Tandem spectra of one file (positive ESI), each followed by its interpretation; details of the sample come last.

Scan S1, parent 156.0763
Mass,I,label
58.065,13,C3H8N+ (loss of C3H2N2O2)
69.033,12,C4H5O+ (loss of C2H5N3O)
86.060,100,C4H8NO+ (loss of C2H2N2O)
105.062,3,
111.055,14,C5H7N2O+ (loss of CH3NO)
111.091,6,
111.996,3,
128.081,74,C5H10N3O+ (loss of CO)
156.076,16,C6H10N3O2+ precursor
Assignment: The ion is C6H10N3O2+. tR 5.7 min. Energy setting: 35.

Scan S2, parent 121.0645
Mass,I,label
77.038,31,C6H5+ (loss of C2H4O)
79.036,10,
91.054,55,C7H7+ (loss of CH2O)
93.069,38,C7H9+ (loss of CO)
95.049,100,C6H7O+ (loss of C2H2)
103.054,60,C8H7+ (loss of H2O)
105.044,22,
121.064,75,C8H9O+ precursor
Assignment: The ion is C8H9O+. tR 5.4 min. Energy setting: 35.

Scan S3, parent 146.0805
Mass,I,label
55.054,10,C4H7+ (loss of C2H5NO3)
58.065,9,C3H8N+ (loss of C3H4O3)
62.929,5,
68.049,64,C4H6N+ (loss of C2H6O3)
84.080,4,
86.060,100,C4H8NO+ (loss of C2H4O2)
87.063,15,
101.059,3,
128.070,5,C6H10NO2+ (loss of H2O)
146.081,17,C6H12NO3+ precursor
Assignment: The ion is C6H12NO3+. tR 5.7 min. Energy setting: 35.

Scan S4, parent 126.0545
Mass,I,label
53.038,8,C4H5+ (loss of C2H3NO2)
54.034,4,C3H4N+ (loss of C3H4O2)
55.017,1,C3H3O+ (loss of C3H5NO)
55.054,2,C4H7+ (loss of C2HNO2)
56.049,6,C3H6N+ (loss of C3H2O2)
57.033,2,C3H5O+ (loss of C3H3NO)
70.065,5,C4H8N+ (loss of C2O2)
71.012,6,C3H3O2+ (loss of C3H5N)
80.049,3,C5H6N+ (loss of CH2O2)
81.033,6,C5H5O+ (loss of CH3NO)
84.959,2,
108.044,3,C6H6NO+ (loss of H2O)
109.028,2,C6H5O2+ (loss of NH3)
126.054,100,C6H8NO2+ precursor
Assignment: Likely formula C6H7NO2 ([M+H]+, ion C6H8NO2+). tR 5.4 min. Energy setting: 35.
Ranked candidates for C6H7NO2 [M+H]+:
6% 2-methyl-4H-1,4-oxazepin-5-one, CC1=CNC(=O)C=CO1
4% Cc1occc(=O)c1N (in silico)
3% Cc1c(N)occc1=O (in silico)
87% not listed

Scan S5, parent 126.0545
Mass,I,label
53.038,9,C4H5+ (loss of C2H3NO2)
54.034,4,C3H4N+ (loss of C3H4O2)
55.018,3,C3H3O+ (loss of C3H5NO)
55.054,3,C4H7+ (loss of C2HNO2)
56.049,5,C3H6N+ (loss of C3H2O2)
57.033,2,C3H5O+ (loss of C3H3NO)
70.065,2,C4H8N+ (loss of C2O2)
71.012,8,C3H3O2+ (loss of C3H5N)
80.049,5,C5H6N+ (loss of CH2O2)
81.033,7,C5H5O+ (loss of CH3NO)
98.059,2,C5H8NO+ (loss of CO)
108.044,3,C6H6NO+ (loss of H2O)
109.028,2,C6H5O2+ (loss of NH3)
126.054,100,C6H8NO2+ precursor
Assignment: Likely formula C6H7NO2 ([M+H]+, ion C6H8NO2+). tR 5.5 min. Energy setting: 35.
Ranked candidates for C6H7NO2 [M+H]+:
6% 2-methyl-4H-1,4-oxazepin-5-one, CC1=CNC(=O)C=CO1
4% Cc1occc(=O)c1N (in silico)
3% Cc1c(N)occc1=O (in silico)
87% not listed

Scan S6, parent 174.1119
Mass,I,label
50.894,7,
53.918,6,
58.065,56,C3H8N+
59.073,23,
60.080,16,C3H10N+
89.029,6,
90.996,6,
104.875,6,
115.039,8,C5H7O3+ (loss of C3H9N)
128.106,34,C7H14NO+ (loss of CH2O2)
174.112,100,C8H16NO3+ precursor
Assignment: The ion is C8H16NO3+. tR 5.6 min. Energy setting: 35.
Ranked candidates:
8% 5-oxo-2-(trimethylazaniumyl)pentanoate, C[N+](C)(C)C(CCC=O)C(=O)[O-] as [M+H]+
3% C[N+](C)(C)CC(=O)CCC(=O)O as [M]+ (in silico)
89% not listed

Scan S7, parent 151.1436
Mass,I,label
58.065,22,C3H8N+ (loss of C3H11NO2)
59.073,34,
76.075,100,C3H10NO+ (loss of C3H9NO)
89.059,6,
107.049,11,
127.852,4,
134.059,7,
Assignment: The ion is C6H19N2O2+. Likely class: Organonitrogen compounds. tR 5.3 min. Energy setting: 35.

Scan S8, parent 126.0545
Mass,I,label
53.038,11,C4H5+ (loss of C2H3NO2)
53.040,2,
54.034,3,C3H4N+ (loss of C3H4O2)
55.018,2,C3H3O+ (loss of C3H5NO)
55.054,2,C4H7+ (loss of C2HNO2)
56.049,6,C3H6N+ (loss of C3H2O2)
70.065,4,C4H8N+ (loss of C2O2)
71.012,8,C3H3O2+ (loss of C3H5N)
80.049,4,C5H6N+ (loss of CH2O2)
81.033,6,C5H5O+ (loss of CH3NO)
98.060,3,C5H8NO+ (loss of CO)
108.044,5,C6H6NO+ (loss of H2O)
109.028,4,C6H5O2+ (loss of NH3)
126.054,100,C6H8NO2+ precursor
Assignment: Likely formula C6H7NO2 ([M+H]+, ion C6H8NO2+). tR 5.4 min. Energy setting: 35.
Ranked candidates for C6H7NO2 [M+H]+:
6% 2-methyl-4H-1,4-oxazepin-5-one, CC1=CNC(=O)C=CO1
4% Cc1occc(=O)c1N (in silico)
3% Cc1c(N)occc1=O (in silico)
87% not listed

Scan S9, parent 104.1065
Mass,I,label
58.065,28,C3H8N+ dimethyliminium
59.068,10,
59.073,7,
60.080,100,C3H10N+ protonated trimethylamine
61.084,36,
62.081,7,
62.087,16,
Assignment: C5H14NO, seen as [M]+; assigned to Choline, C[N+](C)(C)CCO. Likely class: Organonitrogen compounds. tR 5.5 min. Energy setting: 35.
Ranked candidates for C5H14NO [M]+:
94% Choline, C[N+](C)(C)CCO
6% not listed

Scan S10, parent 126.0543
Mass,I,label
53.038,8,C4H5+ (loss of C2H3NO2)
54.033,3,C3H4N+ (loss of C3H4O2)
55.018,2,C3H3O+ (loss of C3H5NO)
56.049,5,C3H6N+ (loss of C3H2O2)
56.964,2,
70.065,3,C4H8N+ (loss of C2O2)
71.012,5,C3H3O2+ (loss of C3H5N)
80.049,4,C5H6N+ (loss of CH2O2)
81.033,6,C5H5O+ (loss of CH3NO)
81.036,1,
98.060,2,C5H8NO+ (loss of CO)
108.044,4,C6H6NO+ (loss of H2O)
109.028,3,C6H5O2+ (loss of NH3)
126.054,100,C6H8NO2+ precursor
Assignment: The ion is C6H8NO2+. tR 5.7 min. Energy setting: 35.

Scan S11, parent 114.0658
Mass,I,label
72.044,3,C3H6NO+ (loss of CH2N2)
86.071,7,C3H8N3+ (loss of CO)
104.081,1,
114.066,100,C4H8N3O+ precursor
Assignment: The ion is C4H8N3O+. May be an in-source fragment. tR 5.2 min. Energy setting: 35.

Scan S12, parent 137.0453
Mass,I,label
55.029,5,C2H3N2+ (loss of C3H2N2O)
78.904,4,
94.039,9,C4H4N3+ (loss of HNCO)
110.034,15,C4H4N3O+ (loss of HCN)
119.035,13,C5H3N4+ (loss of H2O)
137.045,100,C5H5N4O+ precursor
Assignment: Likely formula C5H4N4O ([M+H]+, ion C5H5N4O+). tR 5.5 min. Energy setting: 35.
Ranked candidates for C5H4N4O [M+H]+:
36% Hypoxanthine, Oc1ncnc2nc[nH]c12
20% Allopurinol, Oc1ncnc2n[nH]cc12
5% 2-Hydroxypurine, O=c1ncc2[nH]cnc2[nH]1
39% not listed

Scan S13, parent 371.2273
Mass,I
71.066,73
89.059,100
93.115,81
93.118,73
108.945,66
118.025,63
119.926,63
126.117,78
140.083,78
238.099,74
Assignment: Not annotated. tR 5.6 min. Energy setting: 35.

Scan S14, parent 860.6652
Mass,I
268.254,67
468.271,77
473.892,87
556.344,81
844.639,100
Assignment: No annotation. tR 5.5 min. Energy setting: 35.

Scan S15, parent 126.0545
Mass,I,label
53.038,7,C4H5+ (loss of C2H3NO2)
54.034,3,C3H4N+ (loss of C3H4O2)
55.018,2,C3H3O+ (loss of C3H5NO)
55.054,2,C4H7+ (loss of C2HNO2)
56.049,8,C3H6N+ (loss of C3H2O2)
56.965,2,
57.033,2,C3H5O+ (loss of C3H3NO)
71.012,5,C3H3O2+ (loss of C3H5N)
80.049,5,C5H6N+ (loss of CH2O2)
81.033,5,C5H5O+ (loss of CH3NO)
98.060,2,C5H8NO+ (loss of CO)
108.044,5,C6H6NO+ (loss of H2O)
109.028,2,C6H5O2+ (loss of NH3)
126.054,100,C6H8NO2+ precursor
Assignment: Likely formula C6H7NO2 ([M+H]+, ion C6H8NO2+). tR 5.6 min. Energy setting: 35.
Ranked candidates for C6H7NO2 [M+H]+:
6% 2-methyl-4H-1,4-oxazepin-5-one, CC1=CNC(=O)C=CO1
4% Cc1occc(=O)c1N (in silico)
3% Cc1c(N)occc1=O (in silico)
87% not listed

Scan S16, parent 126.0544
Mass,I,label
53.038,8,C4H5+ (loss of C2H3NO2)
54.034,4,C3H4N+ (loss of C3H4O2)
55.054,3,C4H7+ (loss of C2HNO2)
56.049,5,C3H6N+ (loss of C3H2O2)
57.033,2,C3H5O+ (loss of C3H3NO)
68.997,2,C3HO2+ (loss of C3H7N)
70.065,3,C4H8N+ (loss of C2O2)
71.012,7,C3H3O2+ (loss of C3H5N)
80.049,4,C5H6N+ (loss of CH2O2)
81.033,6,C5H5O+ (loss of CH3NO)
98.059,2,C5H8NO+ (loss of CO)
108.044,4,C6H6NO+ (loss of H2O)
109.028,2,C6H5O2+ (loss of NH3)
126.054,100,C6H8NO2+ precursor
Assignment: Likely formula C6H7NO2 ([M+H]+, ion C6H8NO2+). tR 5.5 min. Energy setting: 35.
Ranked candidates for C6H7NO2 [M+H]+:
6% 2-methyl-4H-1,4-oxazepin-5-one, CC1=CNC(=O)C=CO1
4% Cc1occc(=O)c1N (in silico)
3% Cc1c(N)occc1=O (in silico)
87% not listed

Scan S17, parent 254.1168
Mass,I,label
87.044,2,C4H7O2+
90.865,2,
208.111,19,C15H14N+ (loss of CH2O2)
209.119,4,C15H15N+•
226.121,2,C15H16NO+ (loss of CO)
254.116,100,C16H16NO2+ precursor
Assignment: The ion is C16H16NO2+. tR 5.3 min. Energy setting: 35.

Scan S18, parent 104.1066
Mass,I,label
58.065,31,C3H8N+ dimethyliminium
59.068,8,
59.073,6,
60.080,100,C3H10N+ protonated trimethylamine
61.084,32,
62.081,6,
62.087,13,
85.864,3,
Assignment: C5H14NO, seen as [M]+; assigned to Choline, C[N+](C)(C)CCO. Likely class: Organonitrogen compounds. tR 5.5 min. Energy setting: 35.
Ranked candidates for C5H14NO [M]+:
94% Choline, C[N+](C)(C)CCO
6% not listed

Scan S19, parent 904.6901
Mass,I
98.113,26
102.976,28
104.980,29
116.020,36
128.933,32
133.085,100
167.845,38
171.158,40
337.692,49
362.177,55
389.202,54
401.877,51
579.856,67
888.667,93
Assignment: Not annotated. tR 5.7 min. Energy setting: 35.

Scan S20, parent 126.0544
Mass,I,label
53.038,9,C4H5+ (loss of C2H3NO2)
54.034,4,C3H4N+ (loss of C3H4O2)
55.018,2,C3H3O+ (loss of C3H5NO)
55.054,2,C4H7+ (loss of C2HNO2)
56.049,6,C3H6N+ (loss of C3H2O2)
68.997,2,C3HO2+ (loss of C3H7N)
70.065,3,C4H8N+ (loss of C2O2)
71.012,7,C3H3O2+ (loss of C3H5N)
80.049,5,C5H6N+ (loss of CH2O2)
81.033,8,C5H5O+ (loss of CH3NO)
84.959,1,
108.044,5,C6H6NO+ (loss of H2O)
109.028,2,C6H5O2+ (loss of NH3)
126.054,100,C6H8NO2+ precursor
Assignment: The ion is C6H8NO2+. tR 5.8 min. Energy setting: 35.

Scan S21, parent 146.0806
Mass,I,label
51.918,3,
53.013,4,
58.065,12,C3H8N+ (loss of C3H4O3)
62.929,8,
68.049,11,C4H6N+ (loss of C2H6O3)
74.073,3,
77.971,3,
86.060,100,C4H8NO+ (loss of C2H4O2)
87.063,8,
91.993,4,
96.044,4,
122.969,4,
133.074,4,
146.081,21,C6H12NO3+ precursor
Assignment: Likely formula C6H11NO3 ([M+H]+, ion C6H12NO3+). tR 5.5 min. Energy setting: 35.
Ranked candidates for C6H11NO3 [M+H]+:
43% COC(=O)C1CC(O)CN1
57% not listed

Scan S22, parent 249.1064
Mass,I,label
84.970,8,
135.936,9,
136.048,100,C4H7N3NaO+
211.911,10,
219.202,8,
245.973,8,
Assignment: The ion is C8H14N6NaO2+. Another ion of the same compound would help confirm this. tR 5.2 min. Energy setting: 35.

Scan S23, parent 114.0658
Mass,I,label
57.044,5,C2H5N2+ (loss of C2H3NO)
58.008,1,
61.920,1,
66.965,1,
72.044,4,C3H6NO+ (loss of CH2N2)
73.018,1,
83.004,1,
86.071,14,C3H8N3+ (loss of CO)
104.081,2,
114.066,100,C4H8N3O+ precursor
Assignment: Likely formula C4H7N3O ([M+H]+, ion C4H8N3O+). tR 5.3 min. Energy setting: 35.
Ranked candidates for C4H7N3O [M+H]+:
12% 2-amino-3-methylimidazol-4-ol, Cn1c(O)cnc1N
5% Creatinine, CN1CC(=O)NC1=N
83% not listed

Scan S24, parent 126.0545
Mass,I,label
53.038,7,C4H5+ (loss of C2H3NO2)
53.040,2,
54.034,3,C3H4N+ (loss of C3H4O2)
55.054,3,C4H7+ (loss of C2HNO2)
56.049,4,C3H6N+ (loss of C3H2O2)
70.065,4,C4H8N+ (loss of C2O2)
71.012,4,C3H3O2+ (loss of C3H5N)
80.049,4,C5H6N+ (loss of CH2O2)
81.033,7,C5H5O+ (loss of CH3NO)
84.959,2,
98.060,1,C5H8NO+ (loss of CO)
108.044,5,C6H6NO+ (loss of H2O)
109.028,2,C6H5O2+ (loss of NH3)
126.054,100,C6H8NO2+ precursor
Assignment: The ion is C6H8NO2+. tR 5.7 min. Energy setting: 35.

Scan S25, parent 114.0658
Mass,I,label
57.044,1,C2H5N2+ (loss of C2H3NO)
72.044,3,C3H6NO+ (loss of CH2N2)
86.071,12,C3H8N3+ (loss of CO)
104.081,2,
114.066,100,C4H8N3O+ precursor
Assignment: The ion is C4H8N3O+. May be an in-source fragment. tR 5.3 min. Energy setting: 35.

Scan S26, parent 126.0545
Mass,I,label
53.038,12,C4H5+ (loss of C2H3NO2)
54.034,4,C3H4N+ (loss of C3H4O2)
55.054,4,C4H7+ (loss of C2HNO2)
56.049,8,C3H6N+ (loss of C3H2O2)
58.065,2,
68.997,2,C3HO2+ (loss of C3H7N)
70.065,3,C4H8N+ (loss of C2O2)
71.012,9,C3H3O2+ (loss of C3H5N)
80.049,3,C5H6N+ (loss of CH2O2)
81.033,9,C5H5O+ (loss of CH3NO)
98.060,3,C5H8NO+ (loss of CO)
108.044,3,C6H6NO+ (loss of H2O)
109.028,2,C6H5O2+ (loss of NH3)
126.054,100,C6H8NO2+ precursor
Assignment: Likely formula C6H7NO2 ([M+H]+, ion C6H8NO2+). tR 5.3 min. Energy setting: 35.
Ranked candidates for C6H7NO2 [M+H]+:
6% 2-methyl-4H-1,4-oxazepin-5-one, CC1=CNC(=O)C=CO1
4% Cc1occc(=O)c1N (in silico)
3% Cc1c(N)occc1=O (in silico)
87% not listed

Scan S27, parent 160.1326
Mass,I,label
55.054,91,C4H7+
59.049,22,C3H7O+
60.080,60,C3H10N+
83.049,12,C5H7O+ (loss of C3H11NO)
101.059,73,C5H9O2+ (loss of C3H9N)
160.133,100,C8H18NO2+ precursor
Assignment: The ion is C8H18NO2+. tR 5.3 min. Energy setting: 35.

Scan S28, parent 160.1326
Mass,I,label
51.008,5,
55.054,65,C4H7+
58.065,7,C3H8N+
59.049,24,C3H7O+
60.080,58,C3H10N+
66.912,6,
83.049,7,C5H7O+ (loss of C3H11NO)
101.059,75,C5H9O2+ (loss of C3H9N)
103.926,6,
160.133,100,C8H18NO2+ precursor
Assignment: The ion is C8H18NO2+. tR 5.4 min. Energy setting: 35.

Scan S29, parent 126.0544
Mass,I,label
53.038,6,C4H5+ (loss of C2H3NO2)
54.033,3,C3H4N+ (loss of C3H4O2)
55.018,3,C3H3O+ (loss of C3H5NO)
55.054,2,C4H7+ (loss of C2HNO2)
56.049,7,C3H6N+ (loss of C3H2O2)
58.065,2,
70.065,4,C4H8N+ (loss of C2O2)
71.012,5,C3H3O2+ (loss of C3H5N)
80.049,3,C5H6N+ (loss of CH2O2)
81.033,7,C5H5O+ (loss of CH3NO)
98.060,3,C5H8NO+ (loss of CO)
108.044,5,C6H6NO+ (loss of H2O)
109.028,2,C6H5O2+ (loss of NH3)
126.054,100,C6H8NO2+ precursor
Assignment: Likely formula C6H7NO2 ([M+H]+, ion C6H8NO2+). tR 5.6 min. Energy setting: 35.
Ranked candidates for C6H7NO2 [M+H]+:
6% 2-methyl-4H-1,4-oxazepin-5-one, CC1=CNC(=O)C=CO1
4% Cc1occc(=O)c1N (in silico)
3% Cc1c(N)occc1=O (in silico)
87% not listed

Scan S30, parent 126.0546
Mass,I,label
53.038,9,C4H5+ (loss of C2H3NO2)
54.033,5,C3H4N+ (loss of C3H4O2)
55.017,2,C3H3O+ (loss of C3H5NO)
55.054,4,C4H7+ (loss of C2HNO2)
56.049,8,C3H6N+ (loss of C3H2O2)
57.033,3,C3H5O+ (loss of C3H3NO)
68.997,2,C3HO2+ (loss of C3H7N)
70.065,2,C4H8N+ (loss of C2O2)
71.012,7,C3H3O2+ (loss of C3H5N)
80.049,3,C5H6N+ (loss of CH2O2)
81.033,7,C5H5O+ (loss of CH3NO)
108.044,3,C6H6NO+ (loss of H2O)
109.028,3,C6H5O2+ (loss of NH3)
126.054,100,C6H8NO2+ precursor
Assignment: Likely formula C6H7NO2 ([M+H]+, ion C6H8NO2+). tR 5.3 min. Energy setting: 35.
Ranked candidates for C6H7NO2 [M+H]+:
6% 2-methyl-4H-1,4-oxazepin-5-one, CC1=CNC(=O)C=CO1
4% Cc1occc(=O)c1N (in silico)
3% Cc1c(N)occc1=O (in silico)
87% not listed

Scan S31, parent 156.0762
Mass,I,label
58.065,24,C3H8N+ (loss of C3H2N2O2)
69.033,7,C4H5O+ (loss of C2H5N3O)
75.989,6,
86.060,100,C4H8NO+ (loss of C2H2N2O)
111.055,14,C5H7N2O+ (loss of CH3NO)
111.091,12,
128.081,68,C5H10N3O+ (loss of CO)
150.177,6,
156.076,12,C6H10N3O2+ precursor
Assignment: The ion is C6H10N3O2+. tR 5.8 min. Energy setting: 35.

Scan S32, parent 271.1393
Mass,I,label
70.065,100,C4H8N+
104.056,12,
115.086,72,C5H11N2O+
139.049,16,C6H7N2O2+
199.841,13,
222.847,13,
225.014,11,
240.818,12,
253.129,19,C11H17N4O3+ (loss of H2O)
Assignment: Likely formula C11H18N4O4 ([M+H]+, ion C11H19N4O4+). tR 5.3 min. Energy setting: 35.
Ranked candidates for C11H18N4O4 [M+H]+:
19% CC(=O)NCC(=O)NCC(=O)N1CCCC1C(N)=O (in silico)
81% not listed

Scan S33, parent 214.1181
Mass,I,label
68.100,17,
70.065,69,C4H8N+
74.052,17,
74.060,19,C3H8NO+
76.985,15,
95.060,18,C5H7N2+
97.944,17,
100.976,17,
166.097,100,C8H12N3O+ (loss of CH4O2)
196.108,83,C9H14N3O2+ (loss of H2O)
Assignment: Likely formula C9H15N3O3 ([M+H]+, ion C9H16N3O3+). tR 5.4 min. Energy setting: 35.

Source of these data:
Organism or sample type: Homo sapiens
Instrument: Obitrap ID-X Tribrid
Clinical group: deceased body donor
Time: 2-10 days (fresh, pre-placement)
Material: tibial bone
Decomposition stage: Fresh
Method: HILIC, positive ESI, metabolomics
Data set: The “ForensOMICS” approach to forensic post-mortem interval estimation: combining metabolomics, lipidomics and proteomics for the analysis human skeletal remains
Repository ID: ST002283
